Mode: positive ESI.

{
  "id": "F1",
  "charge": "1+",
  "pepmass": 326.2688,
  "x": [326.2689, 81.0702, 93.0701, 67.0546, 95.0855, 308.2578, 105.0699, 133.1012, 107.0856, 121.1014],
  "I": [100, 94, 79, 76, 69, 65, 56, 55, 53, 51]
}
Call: The ion is C19H36NO3+. Estimated probability 0.99. Retention time: 394 s.
Annotated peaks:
  67.0546 C5H7+
  81.0702 C6H9+
  93.0701 C7H9+
  95.0855 C7H11+
  105.0699 C8H9+
  107.0856 C8H11+
  121.1014 C9H13+
  133.1012 C10H13+
  308.2578 C19H34NO2+
  326.2689 C19H36NO3+ precursor

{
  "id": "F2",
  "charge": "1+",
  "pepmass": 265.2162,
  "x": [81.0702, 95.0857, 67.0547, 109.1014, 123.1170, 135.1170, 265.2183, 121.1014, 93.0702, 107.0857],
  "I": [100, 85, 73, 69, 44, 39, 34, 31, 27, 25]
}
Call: The ion is C17H29O2+. Estimated probability 1.00. Retention time: 395 s.
Annotated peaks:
  67.0547 C5H7+
  81.0702 C6H9+
  93.0702 C7H9+
  95.0857 C7H11+
  107.0857 C8H11+
  109.1014 C8H13+
  121.1014 C9H13+
  123.1170 C9H15+
  135.1170 C10H15+
  265.2183 C17H29O2+ precursor

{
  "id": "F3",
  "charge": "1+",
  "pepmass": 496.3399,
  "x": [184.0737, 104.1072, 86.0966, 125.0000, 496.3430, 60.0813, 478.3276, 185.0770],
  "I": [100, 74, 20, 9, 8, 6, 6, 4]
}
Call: LPC 16:0, C24H50NO7P, [M+H]+; lysophosphatidylcholine by its class-specific fragments. Retention time: 396 s.
Annotated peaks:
  60.0813 C3H10N+
  86.0966 C5H12N+
  104.1072 C5H14NO+
  125.0000 C2H6O4P+
  184.0737 C5H15NO4P+
  496.3430 C24H51NO7P+ precursor

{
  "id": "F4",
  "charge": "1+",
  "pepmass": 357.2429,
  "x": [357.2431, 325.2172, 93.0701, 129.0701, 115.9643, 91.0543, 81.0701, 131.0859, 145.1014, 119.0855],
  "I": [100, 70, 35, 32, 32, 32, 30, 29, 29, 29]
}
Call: The ion is C23H33O3+. Estimated probability 0.99. Retention time: 396 s.
Annotated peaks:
  81.0701 C6H9+
  91.0543 C7H7+
  93.0701 C7H9+
  119.0855 C9H11+
  129.0701 C10H9+
  131.0859 C10H11+
  145.1014 C11H13+
  325.2172 C22H29O2+
  357.2431 C23H33O3+ precursor

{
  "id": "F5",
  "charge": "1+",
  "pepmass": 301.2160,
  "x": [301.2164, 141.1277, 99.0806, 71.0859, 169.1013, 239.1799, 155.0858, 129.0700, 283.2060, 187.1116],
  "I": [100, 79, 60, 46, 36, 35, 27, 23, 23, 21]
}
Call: The ion is C20H29O2+. Estimated probability 0.99. Retention time: 400 s.
Annotated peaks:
  71.0859 C5H11+
  99.0806 C6H11O+
  129.0700 C10H9+
  141.1277 C9H17O+
  155.0858 C12H11+
  169.1013 C13H13+
  187.1116 C13H15O+
  239.1799 C18H23+
  283.2060 C20H27O+
  301.2164 C20H29O2+ precursor

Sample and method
Organism or sample type: Mus musculus
Acquired on: Q Exactive
Preparation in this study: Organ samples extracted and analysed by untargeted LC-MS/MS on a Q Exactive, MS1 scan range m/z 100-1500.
Run details: sex: female
Data set: ABX 3D Mouse Plates 22-28
Keywords: 3DMouse
